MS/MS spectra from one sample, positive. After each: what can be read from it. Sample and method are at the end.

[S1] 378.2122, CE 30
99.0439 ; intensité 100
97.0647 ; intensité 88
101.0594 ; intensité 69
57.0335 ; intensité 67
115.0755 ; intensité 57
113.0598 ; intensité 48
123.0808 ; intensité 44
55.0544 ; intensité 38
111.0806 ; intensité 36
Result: C17H32NO8+; most likely C17H28O8 as [M+NH4]+. No structure assigned. Eluted at 3.0 min.
Ranked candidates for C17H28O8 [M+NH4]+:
  C(OCC(COCC1CO1)(COCC1CO1)COCC1CO1)C1CO1: 30%
  CCC(=O)OCC(COC(=O)CC)(COC(=O)CC)COC(=O)CC: 5%
  not listed: 65%
Assigned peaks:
  55.0544 C4H7+
  57.0335 C3H5O+
  97.0647 C6H9O+
  99.0439 C5H7O2+
  101.0594 C5H9O2+
  111.0806 C7H11O+
  113.0598 C6H9O2+
  115.0755 C6H11O2+
  123.0808 C8H11O+

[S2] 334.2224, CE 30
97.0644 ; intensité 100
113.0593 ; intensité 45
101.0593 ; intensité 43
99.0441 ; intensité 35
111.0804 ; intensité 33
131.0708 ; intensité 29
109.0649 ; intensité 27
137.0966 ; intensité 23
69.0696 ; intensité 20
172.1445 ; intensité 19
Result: The ion is C16H32NO6+. Eluted at 3.0 min.
Assigned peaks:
  69.0696 C5H9+
  97.0644 C6H9O+
  99.0441 C5H7O2+
  101.0593 C5H9O2+
  109.0649 C7H9O+
  111.0804 C7H11O+
  113.0593 C6H9O2+
  131.0708 C6H11O3+
  137.0966 C9H13O+ (loss of C7H19NO5)

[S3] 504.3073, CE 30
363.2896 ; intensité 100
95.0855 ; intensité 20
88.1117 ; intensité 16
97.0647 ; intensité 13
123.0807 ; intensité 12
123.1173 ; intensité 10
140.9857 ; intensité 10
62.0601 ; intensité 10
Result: Level 3: LPE 20:3 | C25H46NO7P | [M+H]+. The chain is known only by its carbons and double bonds. Eluted at 3.0 min.
Assigned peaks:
  62.0601 C2H8NO+
  88.1117 C5H14N+
  95.0855 C7H11+
  97.0647 C6H9O+
  123.0807 C8H11O+
  123.1173 C9H15+
  363.2896 C23H39O3+ (loss of C2H8NO4P)

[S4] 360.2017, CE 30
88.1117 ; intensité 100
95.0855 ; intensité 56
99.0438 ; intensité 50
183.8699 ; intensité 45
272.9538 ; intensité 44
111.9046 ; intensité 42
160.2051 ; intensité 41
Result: The ion is C17H30NO7+. Another ion of the same compound would help confirm this. Eluted at 3.0 min.
Assigned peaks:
  88.1117 C5H14N+
  95.0855 C7H11+
  99.0438 C5H7O2+

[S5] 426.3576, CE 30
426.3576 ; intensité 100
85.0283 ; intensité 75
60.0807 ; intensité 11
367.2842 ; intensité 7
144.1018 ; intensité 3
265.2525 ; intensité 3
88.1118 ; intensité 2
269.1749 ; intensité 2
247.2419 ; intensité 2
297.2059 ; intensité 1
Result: The ion is C25H48NO4+. Likely class: Fatty Acyls. Eluted at 3.0 min.
Assigned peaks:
  60.0807 C3H10N+
  85.0283 C4H5O2+
  144.1018 C7H14NO2+
  265.2525 C18H33O+ (loss of C7H15NO3)
  367.2842 C22H39O4+ (loss of C3H9N)
  426.3576 C25H48NO4+ (precursor)

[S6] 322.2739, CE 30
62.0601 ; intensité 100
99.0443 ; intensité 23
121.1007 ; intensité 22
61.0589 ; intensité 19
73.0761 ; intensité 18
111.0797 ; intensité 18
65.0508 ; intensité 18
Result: N-acylethanolamine; NAE 18:3; C20H35NO2; [M+H]+. Eluted at 3.0 min.
Assigned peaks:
  62.0601 C2H8NO+
  99.0443 C5H7O2+
  111.0797 C7H11O+
  121.1007 C9H13+

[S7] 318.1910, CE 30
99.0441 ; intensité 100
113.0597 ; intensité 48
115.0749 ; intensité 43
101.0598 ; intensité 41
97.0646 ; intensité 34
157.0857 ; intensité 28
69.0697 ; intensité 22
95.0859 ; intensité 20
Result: The ion is C15H28NO6+. Eluted at 3.0 min.
Assigned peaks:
  69.0697 C5H9+
  95.0859 C7H11+
  97.0646 C6H9O+
  99.0441 C5H7O2+
  101.0598 C5H9O2+
  113.0597 C6H9O2+
  115.0749 C6H11O2+
  157.0857 C8H13O3+ (loss of C7H15NO3)

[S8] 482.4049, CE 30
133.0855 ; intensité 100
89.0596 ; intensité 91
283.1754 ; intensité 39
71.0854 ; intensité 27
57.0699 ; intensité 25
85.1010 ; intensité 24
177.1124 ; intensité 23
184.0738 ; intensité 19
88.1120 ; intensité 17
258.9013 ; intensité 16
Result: C25H56NO7+; most likely C25H52O7 as [M+NH4]+. No structure assigned. Eluted at 3.0 min.
Ranked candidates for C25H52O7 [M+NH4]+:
  CCCCCCCCCCCCCOCCOCCOCCOCCOCCOCCO: 48%
  not listed: 52%
Assigned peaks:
  57.0699 C4H9+
  71.0854 C5H11+
  85.1010 C6H13+
  283.1754 C12H27O7+ (loss of C13H29N)

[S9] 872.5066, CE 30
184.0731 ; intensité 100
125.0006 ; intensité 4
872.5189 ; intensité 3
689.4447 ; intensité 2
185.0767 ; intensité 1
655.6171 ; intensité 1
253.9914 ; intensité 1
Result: Not annotated. Eluted at 3.0 min.

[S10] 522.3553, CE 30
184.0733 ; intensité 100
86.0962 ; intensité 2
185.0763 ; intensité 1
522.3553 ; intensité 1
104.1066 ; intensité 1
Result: The ion is C26H53NO7P+. Likely class: Glycerophospholipids. Eluted at 3.0 min.
Assigned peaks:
  184.0733 C5H15NO4P+
  522.3553 C26H53NO7P+ (precursor)

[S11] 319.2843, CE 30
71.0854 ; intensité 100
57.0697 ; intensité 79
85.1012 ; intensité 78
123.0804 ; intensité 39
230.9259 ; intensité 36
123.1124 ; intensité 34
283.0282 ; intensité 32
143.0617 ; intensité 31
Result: The ion is C18H39O4+. Eluted at 3.0 min.
Ranked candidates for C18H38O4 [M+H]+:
  Triethylene Glycol Monododecyl Ether, CCCCCCCCCCCCOCCOCCOCCO: 11%
  not listed: 89%
Assigned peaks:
  57.0697 C4H9+
  71.0854 C5H11+
  85.1012 C6H13+
  123.0804 C8H11O+ (loss of C10H28O3)

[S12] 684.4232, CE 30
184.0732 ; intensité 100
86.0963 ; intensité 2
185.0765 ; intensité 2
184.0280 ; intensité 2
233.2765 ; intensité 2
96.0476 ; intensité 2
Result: Unknown. Eluted at 3.0 min.

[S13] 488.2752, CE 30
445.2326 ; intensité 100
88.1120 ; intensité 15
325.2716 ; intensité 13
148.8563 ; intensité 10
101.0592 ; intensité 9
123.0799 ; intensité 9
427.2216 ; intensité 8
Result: C22H44NNaO7P+; most likely C22H44NO7P as [M+Na]+. No structure assigned. Likely class: Glycerophospholipids. Eluted at 3.0 min.
Assigned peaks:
  88.1120 C5H14N+
  101.0592 C5H9O2+
  123.0799 C8H11O+
  325.2716 C18H38NaO3+ (loss of C4H6NO4P)
  427.2216 C20H37NaO6P+ (loss of C2H7NO)
  445.2326 C20H39NaO7P+ (loss of C2H5N)

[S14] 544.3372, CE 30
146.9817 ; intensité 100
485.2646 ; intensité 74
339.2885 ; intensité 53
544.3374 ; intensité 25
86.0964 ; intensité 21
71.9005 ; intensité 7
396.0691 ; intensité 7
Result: C26H52NNaO7P+; most likely C26H52NO7P as [M+Na]+. No structure assigned. Eluted at 3.0 min.
Assigned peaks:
  86.0964 C5H12N+
  146.9817 C2H5NaO4P+
  339.2885 C21H39O3+
  544.3374 C26H52NNaO7P+ (precursor)

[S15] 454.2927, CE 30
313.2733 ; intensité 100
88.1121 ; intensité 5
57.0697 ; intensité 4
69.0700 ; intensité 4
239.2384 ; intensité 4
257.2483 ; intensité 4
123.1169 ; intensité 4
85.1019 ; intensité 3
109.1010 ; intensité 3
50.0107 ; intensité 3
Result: Level 3: LPE 16:0 | C21H44NO7P | [M+H]+. Eluted at 3.0 min.
Assigned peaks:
  57.0697 C4H9+
  69.0700 C5H9+
  88.1121 C5H14N+
  313.2733 C19H37O3+ (loss of C2H8NO4P)

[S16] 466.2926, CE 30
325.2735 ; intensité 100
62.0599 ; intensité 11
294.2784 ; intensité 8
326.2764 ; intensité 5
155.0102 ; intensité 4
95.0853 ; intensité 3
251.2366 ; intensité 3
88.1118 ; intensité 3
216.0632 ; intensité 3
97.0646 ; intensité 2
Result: [M+H]+ of LPE 17:1, C22H44NO7P (rule-based lipid annotation). The chain is known only by its carbons and double bonds. Eluted at 3.1 min.
Assigned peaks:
  62.0599 C2H8NO+
  155.0102 C3H8O5P+
  294.2784 C19H36NO+ (loss of C3H9O6P)
  325.2735 C20H37O3+ (loss of C2H8NO4P)

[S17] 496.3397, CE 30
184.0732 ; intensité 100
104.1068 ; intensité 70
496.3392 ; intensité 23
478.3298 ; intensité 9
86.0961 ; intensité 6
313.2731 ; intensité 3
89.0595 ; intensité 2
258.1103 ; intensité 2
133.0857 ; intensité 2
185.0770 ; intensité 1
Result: lysophosphatidylcholine; LPC 16:0; C24H50NO7P; [M+H]+. Eluted at 3.1 min.
Assigned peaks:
  86.0961 C5H12N+
  104.1068 C5H14NO+
  184.0732 C5H15NO4P+
  496.3392 C24H51NO7P+ (precursor)

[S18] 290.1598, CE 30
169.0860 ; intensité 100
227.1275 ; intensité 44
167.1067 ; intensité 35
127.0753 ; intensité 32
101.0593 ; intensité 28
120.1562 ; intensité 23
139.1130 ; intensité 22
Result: C13H24NO6+; most likely C13H20O6 as [M+NH4]+. No structure assigned. Eluted at 3.1 min.
Assigned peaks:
  101.0593 C5H9O2+ (loss of C8H15NO4)
  127.0753 C7H11O2+ (loss of C6H13NO4)
  167.1067 C10H15O2+ (loss of C3H9NO4)
  169.0860 C9H13O3+ (loss of C4H11NO3)
  227.1275 C12H19O4+ (loss of CH5NO2)

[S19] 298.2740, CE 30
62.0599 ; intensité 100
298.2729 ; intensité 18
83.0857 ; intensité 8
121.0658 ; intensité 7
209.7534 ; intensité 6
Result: The ion is C18H36NO2+. Eluted at 3.1 min.
Assigned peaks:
  62.0599 C2H8NO+
  83.0857 C6H11+
  298.2729 C18H36NO2+ (precursor)

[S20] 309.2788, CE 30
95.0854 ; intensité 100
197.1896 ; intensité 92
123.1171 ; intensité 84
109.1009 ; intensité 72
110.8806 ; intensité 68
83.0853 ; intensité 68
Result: The ion is C20H37O2+. Eluted at 3.1 min.
Ranked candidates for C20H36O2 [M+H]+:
  CCCC1(C)COC(C)(CCC2C(C)=CCCC2(C)C)OC1: 16%
  CC1=C(CCC(C)CCCC(C)CC(=O)O)C(C)(C)CCC1: 5%
  not listed: 79%
Assigned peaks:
  83.0853 C6H11+
  95.0854 C7H11+
  109.1009 C8H13+
  123.1171 C9H15+ (loss of C11H22O2)
  197.1896 C13H25O+ (loss of C7H12O)

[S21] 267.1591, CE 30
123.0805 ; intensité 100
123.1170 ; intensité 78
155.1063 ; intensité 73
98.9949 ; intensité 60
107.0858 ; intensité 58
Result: The ion is C15H23O4+. Eluted at 3.1 min.
Assigned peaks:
  107.0858 C8H11+ (loss of C7H12O4)
  123.0805 C8H11O+ (loss of C7H12O3)
  123.1170 C9H15+ (loss of C6H8O4)
  155.1063 C9H15O2+ (loss of C6H8O2)

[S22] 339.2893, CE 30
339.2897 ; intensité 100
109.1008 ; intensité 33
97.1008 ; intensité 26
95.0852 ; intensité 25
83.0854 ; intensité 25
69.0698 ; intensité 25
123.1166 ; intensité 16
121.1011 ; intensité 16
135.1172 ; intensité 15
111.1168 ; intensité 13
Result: The ion is C21H39O3+. Eluted at 3.1 min.
Assigned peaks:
  69.0698 C5H9+
  83.0854 C6H11+
  95.0852 C7H11+
  97.1008 C7H13+
  109.1008 C8H13+
  111.1168 C8H15+
  121.1011 C9H13+
  123.1166 C9H15+
  135.1172 C10H15+
  339.2897 C21H39O3+ (precursor)

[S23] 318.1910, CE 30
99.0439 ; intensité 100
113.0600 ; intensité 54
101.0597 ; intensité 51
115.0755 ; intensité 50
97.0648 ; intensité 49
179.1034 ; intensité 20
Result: C15H28NO6+; most likely C15H24O6 as [M+NH4]+. No structure assigned. Eluted at 3.1 min.
Assigned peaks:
  97.0648 C6H9O+
  99.0439 C5H7O2+
  101.0597 C5H9O2+
  113.0600 C6H9O2+
  115.0755 C6H11O2+

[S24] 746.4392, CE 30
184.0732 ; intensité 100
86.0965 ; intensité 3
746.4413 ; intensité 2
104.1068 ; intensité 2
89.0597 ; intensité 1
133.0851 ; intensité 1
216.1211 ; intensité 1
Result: No annotation. Eluted at 3.1 min.

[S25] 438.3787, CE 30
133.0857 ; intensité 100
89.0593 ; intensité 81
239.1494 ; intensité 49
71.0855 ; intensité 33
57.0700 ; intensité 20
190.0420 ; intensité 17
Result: C23H52NO6+; most likely C23H48O6 as [M+NH4]+. No structure assigned. Eluted at 3.1 min.
Ranked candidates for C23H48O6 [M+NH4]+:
  2-[2-[2-[2-(2-tridecoxyethoxy)ethoxy]ethoxy]ethoxy]ethanol, CCCCCCCCCCCCCOCCOCCOCCOCCOCCO: 30%
  not listed: 70%
Assigned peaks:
  57.0700 C4H9+
  71.0855 C5H11+
  239.1494 C10H23O6+ (loss of C13H29N)

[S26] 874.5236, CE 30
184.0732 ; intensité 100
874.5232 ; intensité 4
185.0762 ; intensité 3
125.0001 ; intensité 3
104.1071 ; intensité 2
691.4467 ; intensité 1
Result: Not annotated. Eluted at 3.1 min.

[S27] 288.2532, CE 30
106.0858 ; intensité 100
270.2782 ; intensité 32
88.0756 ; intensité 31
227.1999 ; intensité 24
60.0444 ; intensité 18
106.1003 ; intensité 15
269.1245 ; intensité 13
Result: Lauryl diethanolamide, CCCCCCCCCCCC(=O)N(CCO)CCO or a close isomer (C16H33NO3, [M+H]+). Likely class: Fatty Acyls. Eluted at 3.1 min.
Ranked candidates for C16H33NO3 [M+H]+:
  Lauryl diethanolamide, CCCCCCCCCCCC(=O)N(CCO)CCO: 15%
  not listed: 85%
Assigned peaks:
  60.0444 C2H6NO+
  88.0756 C4H10NO+
  106.0858 C4H12NO2+ (loss of C12H22O)
  227.1999 C14H27O2+ (loss of C2H7NO)

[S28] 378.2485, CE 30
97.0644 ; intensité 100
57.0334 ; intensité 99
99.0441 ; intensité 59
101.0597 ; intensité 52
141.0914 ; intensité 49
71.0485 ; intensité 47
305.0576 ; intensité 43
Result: The ion is C18H36NO7+. Eluted at 3.1 min.
Assigned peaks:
  57.0334 C3H5O+
  71.0485 C4H7O+
  97.0644 C6H9O+
  99.0441 C5H7O2+
  101.0597 C5H9O2+
  141.0914 C8H13O2+

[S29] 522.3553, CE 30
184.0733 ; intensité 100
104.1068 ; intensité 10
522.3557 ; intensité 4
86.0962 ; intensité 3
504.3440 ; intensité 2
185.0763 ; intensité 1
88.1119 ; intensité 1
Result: lysophosphatidylcholine; LPC 18:1; C26H52NO7P; [M+H]+. The chain is known only by its carbons and double bonds. Eluted at 3.1 min.
Assigned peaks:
  104.1068 C5H14NO+
  184.0733 C5H15NO4P+
  522.3557 C26H53NO7P+ (precursor)

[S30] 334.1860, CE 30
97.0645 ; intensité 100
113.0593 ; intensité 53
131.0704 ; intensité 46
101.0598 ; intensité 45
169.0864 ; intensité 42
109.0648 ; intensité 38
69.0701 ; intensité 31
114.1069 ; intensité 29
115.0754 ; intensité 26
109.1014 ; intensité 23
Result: The ion is C15H28NO7+. Eluted at 3.2 min.
Assigned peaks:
  69.0701 C5H9+
  97.0645 C6H9O+
  101.0598 C5H9O2+
  109.0648 C7H9O+
  109.1014 C8H13+
  113.0593 C6H9O2+
  115.0754 C6H11O2+
  131.0704 C6H11O3+
  169.0864 C9H13O3+ (loss of C6H15NO4)

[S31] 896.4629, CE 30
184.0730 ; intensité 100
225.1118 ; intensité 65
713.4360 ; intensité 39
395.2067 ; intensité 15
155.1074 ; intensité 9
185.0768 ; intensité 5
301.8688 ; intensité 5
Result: Unknown. Eluted at 3.2 min.

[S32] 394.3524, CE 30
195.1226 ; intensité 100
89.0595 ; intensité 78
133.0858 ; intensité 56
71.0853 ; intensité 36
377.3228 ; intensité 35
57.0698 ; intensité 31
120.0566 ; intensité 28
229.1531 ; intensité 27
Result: C21H48NO5+; most likely C21H44O5 as [M+NH4]+. No structure assigned. Eluted at 3.2 min.
Ranked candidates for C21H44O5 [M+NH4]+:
  2-[2-[2-(2-tridecoxyethoxy)ethoxy]ethoxy]ethanol, CCCCCCCCCCCCCOCCOCCOCCOCCO: 30%
  2-[2-[2-[2-(11-methyldodecoxy)ethoxy]ethoxy]ethoxy]ethanol, CC(C)CCCCCCCCCCOCCOCCOCCOCCO: 5%
  not listed: 65%
Assigned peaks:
  57.0698 C4H9+
  71.0853 C5H11+
  195.1226 C8H19O5+ (loss of C13H29N)

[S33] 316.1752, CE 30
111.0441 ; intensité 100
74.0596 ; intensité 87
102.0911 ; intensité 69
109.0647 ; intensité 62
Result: The ion is C15H26NO6+. Eluted at 3.2 min.
Assigned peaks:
  74.0596 C3H8NO+
  102.0911 C5H12NO+
  109.0647 C7H9O+
  111.0441 C6H7O2+

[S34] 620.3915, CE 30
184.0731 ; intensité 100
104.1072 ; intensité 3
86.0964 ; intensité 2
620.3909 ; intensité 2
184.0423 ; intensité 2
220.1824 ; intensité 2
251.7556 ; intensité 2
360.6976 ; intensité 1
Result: The ion is C31H59NO9P+. Eluted at 3.2 min.
Assigned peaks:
  184.0731 C5H15NO4P+
  620.3909 C31H59NO9P+ (precursor)

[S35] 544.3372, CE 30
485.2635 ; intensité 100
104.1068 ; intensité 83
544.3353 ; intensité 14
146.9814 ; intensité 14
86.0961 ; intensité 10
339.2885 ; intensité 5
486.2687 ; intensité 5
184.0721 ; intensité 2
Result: Lipid LPC 18:1 (C26H52NO7P, [M+Na]+), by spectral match. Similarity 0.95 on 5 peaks. Eluted at 3.2 min.
Assigned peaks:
  86.0961 C5H12N+
  104.1068 C5H14NO+
  146.9814 C2H5NaO4P+
  339.2885 C21H39O3+
  485.2635 C23H43NaO7P+ (loss of C3H9N)
  544.3353 C26H52NNaO7P+ (precursor)

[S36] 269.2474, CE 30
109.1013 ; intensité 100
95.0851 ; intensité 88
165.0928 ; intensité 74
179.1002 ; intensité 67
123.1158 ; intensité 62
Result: The ion is C17H33O2+. Eluted at 3.2 min.
Ranked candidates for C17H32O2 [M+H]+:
  CC1CC(CC2CC(C)C(O)C(C)C2)CC(C)C1O: 5%
  2,4-Heptadecanedione, CCCCCCCCCCCCCC(=O)CC(C)=O: 5%
  not listed: 90%
Assigned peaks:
  95.0851 C7H11+ (loss of C10H22O2)
  109.1013 C8H13+ (loss of C9H20O2)
  123.1158 C9H15+ (loss of C8H18O2)

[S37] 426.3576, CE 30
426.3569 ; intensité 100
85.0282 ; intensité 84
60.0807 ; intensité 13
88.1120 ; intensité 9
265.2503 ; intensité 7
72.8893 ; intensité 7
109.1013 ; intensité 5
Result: The ion is C25H48NO4+. Likely class: Fatty Acyls. Eluted at 3.2 min.
Assigned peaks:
  60.0807 C3H10N+
  85.0282 C4H5O2+
  88.1120 C5H14N+
  109.1013 C8H13+
  426.3569 C25H48NO4+ (precursor)

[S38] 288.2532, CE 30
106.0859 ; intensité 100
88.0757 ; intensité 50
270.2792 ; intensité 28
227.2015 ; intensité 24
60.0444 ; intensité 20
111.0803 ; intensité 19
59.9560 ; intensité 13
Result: Lauryl diethanolamide, CCCCCCCCCCCC(=O)N(CCO)CCO or a close isomer (C16H33NO3, [M+H]+). Eluted at 3.2 min.
Ranked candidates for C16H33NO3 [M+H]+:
  Lauryl diethanolamide, CCCCCCCCCCCC(=O)N(CCO)CCO: 15%
  not listed: 85%
Assigned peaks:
  60.0444 C2H6NO+
  88.0757 C4H10NO+
  106.0859 C4H12NO2+ (loss of C12H22O)
  111.0803 C7H11O+ (loss of C9H23NO2)

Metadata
Organism: Caenorhabditis elegans
Acquired on: Thermo Orbitrap ID-X Tribrid
Sample: genotype: wild type; time: day 1 adult; medium: NGM plates with OP50, 51 mM NaCl; material: whole worms (day 1 adults); method: positive mode lipidomics, C18; sample source: C.Elegans tissue
Data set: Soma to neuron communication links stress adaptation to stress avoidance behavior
